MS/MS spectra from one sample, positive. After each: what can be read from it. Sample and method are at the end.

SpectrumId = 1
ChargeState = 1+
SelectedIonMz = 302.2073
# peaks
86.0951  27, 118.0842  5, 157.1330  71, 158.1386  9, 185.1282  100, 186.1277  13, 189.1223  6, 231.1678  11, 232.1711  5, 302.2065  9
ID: Assigned ions: 186.1277 C13H16N+, 185.1282 C9H17N2O2+, 157.1330 C8H17N2O+, 86.0951 C5H12N+. Likely formula C14H27N3O4 ([M+H]+, ion C14H28N3O4+). (p = 0.96). RT = 2.3 min.
Ranked candidates for C14H27N3O4 [M+H]+: Ala-Leu-Val, CC(C)CC(NC(=O)C(C)N)C(=O)NC(C(=O)O)C(C)C, p=0.17; Ala-Ile-Val, CCC(C)C(NC(=O)C(C)N)C(=O)NC(C(=O)O)C(C)C, p=0.09; Ala-Val-Leu, CC(C)CC(NC(=O)C(NC(=O)C(C)N)C(C)C)C(=O)O, p=0.03; something else, p=0.71

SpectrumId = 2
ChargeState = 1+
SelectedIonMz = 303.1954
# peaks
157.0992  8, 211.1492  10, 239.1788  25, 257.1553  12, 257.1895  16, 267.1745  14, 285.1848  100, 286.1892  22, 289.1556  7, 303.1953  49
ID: Fragments: 285.1848 C19H25O2+, 267.1745 C19H23O+, 257.1895 C18H25O+, 239.1788 C18H23+. The ion is C19H27O3+. (p = 1.00). RT = 2.8 min.
Ranked candidates for C19H26O3 [M+H]+: CC12CCCC3(COC1=O)C1CCC4CC1(CCC23)CC4=O, p=0.06; CC1C2CCC3(C(=O)O2)C1C(O)CC12C=CC(C)(CCC13)C2, p=0.04; C=C1C2C3(C)CCCC2(COC3=O)C2CCC3CC12CC3O, p=0.04; C=C1CC23CC1CCC2C12CCCC(C)(CO1)C2C3C(=O)O, p=0.04; C=C1CC23CC1CCC2C1(C)C(O)CC=C(C)C1C3C(=O)O, p=0.03; something else, p=0.79

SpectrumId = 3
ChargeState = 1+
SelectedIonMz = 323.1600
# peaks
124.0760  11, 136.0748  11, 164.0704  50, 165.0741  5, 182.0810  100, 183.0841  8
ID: Assigned ions: 182.0810 C9H12NO3+, 164.0704 C9H10NO2+, 136.0748 C8H10NO+, 124.0760 C7H10NO+. Best ion formula, uncertain: C16H23N2O5+. (p = 0.51). RT = 2.6 min

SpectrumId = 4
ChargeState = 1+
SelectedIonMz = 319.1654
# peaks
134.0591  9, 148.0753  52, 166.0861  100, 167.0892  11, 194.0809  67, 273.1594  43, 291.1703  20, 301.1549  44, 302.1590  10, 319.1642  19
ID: The ion is C17H23N2O4+. (p = 1.00). RT = 2.8 min

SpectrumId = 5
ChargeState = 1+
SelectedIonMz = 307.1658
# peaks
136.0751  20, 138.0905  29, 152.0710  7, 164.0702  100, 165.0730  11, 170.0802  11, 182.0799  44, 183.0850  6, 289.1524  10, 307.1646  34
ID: Fragments: 289.1524 C16H21N2O3+, 182.0799 C9H12NO3+, 170.0802 C8H12NO3+, 164.0702 C9H10NO2+, 138.0905 C8H12NO+, 136.0751 C8H10NO+. The ion is C16H23N2O4+. (p = 0.99). RT = 2.6 min

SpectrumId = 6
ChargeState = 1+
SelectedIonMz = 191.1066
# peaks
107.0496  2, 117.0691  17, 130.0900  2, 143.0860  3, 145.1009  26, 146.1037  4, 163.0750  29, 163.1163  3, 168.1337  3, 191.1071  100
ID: The ion is C12H15O2+. Possibly formed in the source. (p = 1.00). RT = 2.9 min

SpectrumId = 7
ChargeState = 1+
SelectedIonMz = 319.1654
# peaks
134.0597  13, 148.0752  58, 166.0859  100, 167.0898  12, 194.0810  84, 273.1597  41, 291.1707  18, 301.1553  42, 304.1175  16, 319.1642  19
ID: Fragments: 301.1553 C17H21N2O3+, 194.0810 C10H12NO3+, 166.0859 C9H12NO2+, 148.0752 C9H10NO+. The ion is C17H23N2O4+. (p = 1.00). RT = 2.8 min

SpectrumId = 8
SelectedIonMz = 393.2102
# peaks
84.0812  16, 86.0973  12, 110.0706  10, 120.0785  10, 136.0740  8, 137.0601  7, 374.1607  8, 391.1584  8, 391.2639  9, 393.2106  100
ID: No annotation. RT = 2.4 min

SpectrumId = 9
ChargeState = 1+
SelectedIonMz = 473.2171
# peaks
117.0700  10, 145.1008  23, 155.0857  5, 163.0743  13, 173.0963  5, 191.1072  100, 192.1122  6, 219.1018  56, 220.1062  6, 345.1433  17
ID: Fragment formulas: 219.1018 C13H15O3+, 191.1072 C12H15O2+, 163.0743 C10H11O2+, 155.0857 C12H11+, 145.1008 C11H13+, 117.0700 C9H9+. The ion is C26H33O8+. Class: Phenylpropanoic acids. (p = 0.98). RT = 2.9 min

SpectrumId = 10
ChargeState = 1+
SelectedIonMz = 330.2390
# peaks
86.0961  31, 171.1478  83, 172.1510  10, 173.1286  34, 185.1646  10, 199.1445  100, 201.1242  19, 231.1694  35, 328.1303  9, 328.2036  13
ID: Peaks explained: 231.1694 C11H23N2O3+, 199.1445 C10H19N2O2+, 173.1286 C8H17N2O2+, 171.1478 C9H19N2O+. Likely formula C16H31N3O4 ([M+H]+, ion C16H32N3O4+). (p = 0.96). RT = 2.4 min.
Ranked candidates for C16H31N3O4 [M+H]+: Val-Val-Ile, CCC(C)C(NC(=O)C(NC(=O)C(N)C(C)C)C(C)C)C(=O)O, p=0.16; Val-Val-Leu, CC(C)CC(NC(=O)C(NC(=O)C(N)C(C)C)C(C)C)C(=O)O, p=0.12; something else, p=0.72

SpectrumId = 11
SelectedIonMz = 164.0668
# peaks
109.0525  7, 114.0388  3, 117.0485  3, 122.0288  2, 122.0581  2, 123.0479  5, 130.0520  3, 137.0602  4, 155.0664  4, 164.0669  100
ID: Unassigned. RT = 2.6 min

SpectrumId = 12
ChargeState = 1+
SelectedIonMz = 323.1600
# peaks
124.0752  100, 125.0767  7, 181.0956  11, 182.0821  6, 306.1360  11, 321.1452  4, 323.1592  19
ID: Fragments: 181.0956 C9H13N2O2+, 124.0752 C7H10NO+. Best ion formula, uncertain: C16H23N2O5+. (p = 0.81). RT = 2.4 min

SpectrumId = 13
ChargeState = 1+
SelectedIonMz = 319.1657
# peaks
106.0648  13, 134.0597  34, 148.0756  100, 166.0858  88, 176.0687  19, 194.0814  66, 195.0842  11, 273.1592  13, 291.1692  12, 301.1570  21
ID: Fragments: 166.0858 C9H12NO2+, 148.0756 C9H10NO+. The ion is C17H23N2O4+. (p = 0.99). RT = 2.8 min

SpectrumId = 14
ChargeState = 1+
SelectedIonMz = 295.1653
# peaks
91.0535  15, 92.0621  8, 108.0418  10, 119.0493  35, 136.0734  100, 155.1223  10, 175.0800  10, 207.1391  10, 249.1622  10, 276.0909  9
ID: Assigned ions: 119.0493 C8H7O+, 91.0535 C7H7+. Likely formula C15H22N2O4 ([M+H]+, ion C15H23N2O4+). Class: Carboxylic acids and derivatives. (p = 0.98). RT = 1.9 min.
Ranked candidates for C15H22N2O4 [M+H]+: H-Tyr-Leu-OH, CC(C)CC(NC(=O)C(N)Cc1ccc(O)cc1)C(=O)O, p=0.13; something else, p=0.87

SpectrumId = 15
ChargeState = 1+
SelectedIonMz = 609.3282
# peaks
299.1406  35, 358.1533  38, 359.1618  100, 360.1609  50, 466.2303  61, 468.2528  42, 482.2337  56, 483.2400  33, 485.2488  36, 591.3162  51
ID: Main product ions: 482.2337 C31H32NO4+, 466.2303 C26H32N3O5+, 359.1618 C24H23O3+. Likely formula C33H44N4O7 ([M+H]+, ion C33H45N4O7+). Class: Tetrapyrroles and derivatives. (p = 0.93). RT = 2.8 min

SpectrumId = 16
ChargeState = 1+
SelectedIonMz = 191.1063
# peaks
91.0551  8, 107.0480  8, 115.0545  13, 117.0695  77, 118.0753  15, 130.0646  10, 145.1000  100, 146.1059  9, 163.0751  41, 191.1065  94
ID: Main product ions: 145.1000 C11H13+, 117.0695 C9H9+. The ion is C12H15O2+. Possibly formed in the source. (p = 1.00). RT = 2.9 min

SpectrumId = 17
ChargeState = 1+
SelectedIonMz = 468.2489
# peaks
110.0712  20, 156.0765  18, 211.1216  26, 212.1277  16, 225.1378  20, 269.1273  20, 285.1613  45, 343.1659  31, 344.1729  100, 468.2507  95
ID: The ion is C26H34N3O5+. Possibly formed in the source. (p = 0.91). RT = 2.8 min

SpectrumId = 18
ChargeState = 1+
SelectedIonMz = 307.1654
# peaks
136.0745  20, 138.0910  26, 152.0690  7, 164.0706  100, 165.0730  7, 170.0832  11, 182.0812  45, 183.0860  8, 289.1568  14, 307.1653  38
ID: Fragments: 182.0812 C9H12NO3+, 164.0706 C9H10NO2+, 138.0910 C8H12NO+, 136.0745 C8H10NO+. The ion is C16H23N2O4+. (p = 0.99). RT = 2.6 min

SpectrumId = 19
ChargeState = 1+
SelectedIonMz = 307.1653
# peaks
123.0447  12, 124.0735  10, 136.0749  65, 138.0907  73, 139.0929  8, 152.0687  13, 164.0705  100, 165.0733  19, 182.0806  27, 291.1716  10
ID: Peaks explained: 182.0806 C9H12NO3+, 164.0705 C9H10NO2+, 138.0907 C8H12NO+, 136.0749 C8H10NO+, 123.0447 C7H7O2+. The ion is C16H23N2O4+. (p = 0.99). RT = 2.6 min

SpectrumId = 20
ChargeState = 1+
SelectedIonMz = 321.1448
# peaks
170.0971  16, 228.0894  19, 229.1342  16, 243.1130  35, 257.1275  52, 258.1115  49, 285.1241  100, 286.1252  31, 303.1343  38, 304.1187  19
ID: Fragment formulas: 285.1241 C16H17N2O3+, 257.1275 C15H17N2O2+. Likely formula C16H20N2O5 ([M+H]+, ion C16H21N2O5+). (p = 0.77). RT = 2.7 min
